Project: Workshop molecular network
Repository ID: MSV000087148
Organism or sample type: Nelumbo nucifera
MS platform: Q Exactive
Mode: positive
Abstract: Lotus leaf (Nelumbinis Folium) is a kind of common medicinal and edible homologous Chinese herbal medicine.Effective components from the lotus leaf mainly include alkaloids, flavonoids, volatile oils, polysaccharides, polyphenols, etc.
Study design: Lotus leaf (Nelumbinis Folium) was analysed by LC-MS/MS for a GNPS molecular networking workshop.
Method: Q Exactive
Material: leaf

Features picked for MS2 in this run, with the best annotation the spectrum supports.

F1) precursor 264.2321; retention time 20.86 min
m/z 219.1740 1000 <C15H23O+ (loss of C2H7N)>; 160.9867 235; 101.9501 203; 220.1775 193; 142.9763 159; 119.9605 61; 146.0712 46; 264.2328 45 <C17H30NO+ precursor>; 119.0602 43; 178.9973 40; 195.0914 39; 81.0702 37; 95.0857 37; 93.0701 36; 137.9706 28; 57.0705 28; 84.9599 27; 167.0701 22; 109.1014 21; 249.0905 21; 199.0635 19; 83.0859 18
Annotation?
Ion formula C17H30NO+; adduct and structure open. Likely class: Benzene and substituted derivatives. Estimated probability 0.92.

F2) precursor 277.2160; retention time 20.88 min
m/z 93.0702 1000 <C7H9+>; 135.1167 931 <C10H15+>; 121.1012 807 <C9H13+>; 107.0857 724 <C8H11+>; 79.0547 515 <C6H7+>; 81.0703 423 <C6H9+>; 149.0232 396; 95.0859 388 <C7H11+>; 149.1323 375 <C11H17+>; 67.0548 326 <C5H7+>; 277.2156 316 <C18H29O2+ precursor>; 109.1014 243 <C8H13+>; 133.1011 219 <C10H13+>; 69.0705 183 <C5H9+>; 83.0860 156 <C6H11+>; 119.0856 150 <C9H11+>; 147.1166 141 <C11H15+>; 57.0706 139 <C4H9+>; 55.0550 133 <C4H7+>; 105.0701 133 <C8H9+>; 235.1687 132 <C15H23O2+ (loss of C3H6)>; 219.1740 119 <C15H23O+ (loss of C3H6O)>
Identity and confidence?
Ion formula C18H29O2+; adduct and structure open. Estimated probability 1.00.

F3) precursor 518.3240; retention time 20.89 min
m/z 184.0731 1000 <C5H15NO4P+>; 104.1072 658 <C5H14NO+>; 86.0968 131 <C5H12N+>; 60.0814 44 <C3H10N+>; 105.1103 41; 299.0614 37; 185.0772 35; 69.0340 33; 124.9999 32; 133.0858 28; 219.1736 24; 89.0599 24; 400.9942 21; 95.0855 20; 184.0489 20; 333.1725 20; 167.0553 18; 107.8457 15; 54.9966 13
What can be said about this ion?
Fragments are those of a lysophosphatidylcholine. Mass fits LPC 18:3, C26H48NO7P, as [M+H]+. Double-bond position and branching are not determined.

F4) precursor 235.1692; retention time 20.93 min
m/z 235.1686 1000 <C15H23O2+ precursor>; 179.1063 210 <C11H15O2+ (loss of C4H8)>; 57.0706 196 <C4H9+>; 172.9767 94; 81.0703 86 <C6H9+>; 93.0701 83 <C7H9+>; 107.0856 78 <C8H11+>; 95.0857 78 <C7H11+>; 213.0113 75; 104.0705 59; 107.9599 57; 173.0118 55; 135.1168 54 <C10H15+>; 121.1011 52 <C9H13+>; 109.9587 51; 69.0703 49 <C5H9+>; 154.9669 48; 171.0323 48; 217.1945 45; 109.1012 44 <C8H13+>; 125.9639 37; 113.9632 37
What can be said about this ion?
Ion formula C15H23O2+; adduct and structure open. Estimated probability 0.99.

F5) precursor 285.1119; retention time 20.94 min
m/z 151.0388 1000 <C8H7O3+>; 161.0594 828 <C10H9O2+>; 285.1117 740 <C17H17O4+ precursor>; 99.0808 323 <C6H11O+>; 239.1062 191 <C16H15O2+ (loss of CH2O2)>; 121.0647 160 <C8H9O+>; 186.2214 86; 169.0493 86 <C8H9O4+>; 162.0630 83; 152.0425 74; 267.1021 72 <C17H15O3+ (loss of H2O)>; 177.0549 61 <C10H9O3+>; 89.0601 50; 270.0874 43; 133.0647 39; 84.9598 36; 198.2212 34; 81.0704 33; 222.8987 28; 237.9081 25; 240.1100 25; 83.0860 24
Annotation?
C17H17O4+; most likely C17H16O4 as [M+H]+. No structure assigned. Estimated probability 0.99.
Structure candidates for C17H16O4 [M+H]+, most likely first: Isoliquiritigenin 4,4'-dimethyl ether, COc1ccc(C=CC(=O)c2ccc(OC)cc2O)cc1 (6%); COc1ccc(C2CC(=O)c3ccc(OC)cc3O2)cc1 (4%); other (90%)

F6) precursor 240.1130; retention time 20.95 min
m/z 195.0915 1000 <C13H11N2+ (loss of CH3NO)>; 119.0605 935 <C7H7N2+>; 94.0655 784 <C6H8N+>; 200.2371 606; 240.1127 604 <C14H14N3O+ precursor>; 176.9590 517; 122.0600 424 <C7H8NO+>; 223.0865 320 <C14H11N2O+ (loss of NH3)>; 200.2007 306; 89.0601 271; 148.9768 258; 158.9483 241; 72.0449 228 <C3H6NO+>; 130.9665 183; 147.0554 174 <C8H7N2O+ (loss of C6H7N)>; 128.9510 170; 137.0707 152 <C7H9N2O+>; 196.0949 147; 104.0497 115 <C7H6N+>; 192.9108 114; 109.1012 86; 120.0637 80
Identity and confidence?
C14H14N3O+; most likely C14H13N3O as [M+H]+. No structure assigned. Estimated probability 0.94.

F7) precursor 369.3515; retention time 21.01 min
m/z 147.1167 1000 <C11H15+>; 161.1322 942 <C12H17+>; 95.0858 840 <C7H11+>; 81.0704 699 <C6H9+>; 135.1167 664 <C10H15+>; 369.3505 636 <C27H45+ precursor>; 109.1013 606 <C8H13+>; 175.1479 452 <C13H19+>; 123.1168 385 <C9H15+>; 121.1011 358 <C9H13+>; 83.0860 347 <C6H11+>; 149.1326 311 <C11H17+>; 219.1740 305; 71.0862 291 <C5H11+>; 107.0858 281 <C8H11+>; 133.1012 262 <C10H13+>; 97.1014 254 <C7H13+>; 57.0706 223 <C4H9+>; 69.0705 220 <C5H9+>; 215.1793 213 <C16H23+>; 67.0547 197 <C5H7+>; 93.0700 188 <C7H9+>
Best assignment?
Ion formula C27H45+; adduct and structure open. Likely class: Steroids and steroid derivatives. Estimated probability 1.00.

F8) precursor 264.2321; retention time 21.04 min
m/z 219.1740 1000 <C15H23O+ (loss of C2H7N)>; 160.9868 241; 220.1775 181; 101.9501 180; 142.9761 140; 119.0604 52; 264.2318 44 <C17H30NO+ precursor>; 146.0711 43; 195.0911 43; 119.9604 40; 95.0856 39; 81.0702 39; 93.0701 33; 178.9973 33; 199.0639 33; 121.1009 32; 57.0704 27; 109.1011 25; 217.0734 25; 137.9710 24; 84.9601 23; 69.0704 22
What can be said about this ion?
Ion formula C17H30NO+; adduct and structure open. Likely class: Benzene and substituted derivatives. Estimated probability 0.92.

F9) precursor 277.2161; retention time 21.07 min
m/z 93.0702 1000 <C7H9+>; 135.1168 989 <C10H15+>; 121.1012 874 <C9H13+>; 107.0857 802 <C8H11+>; 79.0547 611 <C6H7+>; 81.0703 483 <C6H9+>; 149.0231 475; 95.0859 449 <C7H11+>; 149.1323 425 <C11H17+>; 67.0548 342 <C5H7+>; 277.2154 327 <C18H29O2+ precursor>; 109.1014 259 <C8H13+>; 133.1010 215 <C10H13+>; 69.0705 214 <C5H9+>; 83.0859 186 <C6H11+>; 219.1740 153 <C15H23O+ (loss of C3H6O)>; 119.0857 151 <C9H11+>; 105.0700 137 <C8H9+>; 55.0549 131 <C4H7+>; 147.1166 131 <C11H15+>; 163.1477 126 <C12H19+>; 91.0545 126 <C7H7+>
Identity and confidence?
Ion formula C18H29O2+; adduct and structure open. Estimated probability 1.00.

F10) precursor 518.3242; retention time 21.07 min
m/z 184.0732 1000 <C5H15NO4P+>; 104.1072 696 <C5H14NO+>; 86.0969 134 <C5H12N+>; 60.0814 47 <C3H10N+>; 105.1108 40; 133.0859 38; 299.0617 38; 185.0757 35; 125.0000 34; 219.1761 29; 89.0602 25; 239.0909 22; 95.0857 20; 211.8797 19; 167.0551 18; 379.1290 18; 81.0702 17; 101.9704 16; 324.1261 16; 324.1633 16; 87.9657 14; 58.0454 14
What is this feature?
[M+H]+ of LPC 18:3, C26H48NO7P (rule-based lipid annotation).

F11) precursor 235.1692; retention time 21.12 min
m/z 235.1687 1000 <C15H23O2+ precursor>; 179.1064 237 <C11H15O2+ (loss of C4H8)>; 57.0706 235 <C4H9+>; 194.1172 191; 213.0107 104; 93.0700 90 <C7H9+>; 81.0702 88 <C6H9+>; 107.0854 82 <C8H11+>; 121.1011 81 <C9H13+>; 95.0856 75 <C7H11+>; 154.9665 63; 109.9585 62; 172.9768 60; 107.9597 57; 83.0858 53 <C6H11+>; 104.0702 50; 125.9641 49; 67.0547 48 <C5H7+>; 151.9495 47; 171.0327 46; 56.9654 45; 69.0702 44 <C5H9+>
What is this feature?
Ion formula C15H23O2+; adduct and structure open. Estimated probability 0.99.

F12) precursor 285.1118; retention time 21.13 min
m/z 151.0388 1000 <C8H7O3+>; 198.2214 875; 161.0595 860 <C10H9O2+>; 285.1118 828 <C17H17O4+ precursor>; 128.1433 333; 99.0808 309 <C6H11O+>; 239.1060 221 <C16H15O2+ (loss of CH2O2)>; 121.0648 177 <C8H9O+>; 199.2248 153; 267.1017 95 <C17H15O3+ (loss of H2O)>; 162.0624 93; 169.0490 89 <C8H9O4+>; 152.0420 88; 186.2218 62; 177.0543 57 <C10H9O3+>; 133.0643 55 <C9H9O+>; 58.0658 55; 270.0883 52; 237.9087 40; 240.1093 39; 129.1467 37; 84.9600 37
Which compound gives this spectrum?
C17H17O4+; most likely C17H16O4 as [M+H]+. No structure assigned. Estimated probability 0.96.
Structure candidates for C17H16O4 [M+H]+, most likely first: Isoliquiritigenin 4,4'-dimethyl ether, COc1ccc(C=CC(=O)c2ccc(OC)cc2O)cc1 (6%); COc1ccc(C2CC(=O)c3ccc(OC)cc3O2)cc1 (4%); other (90%)
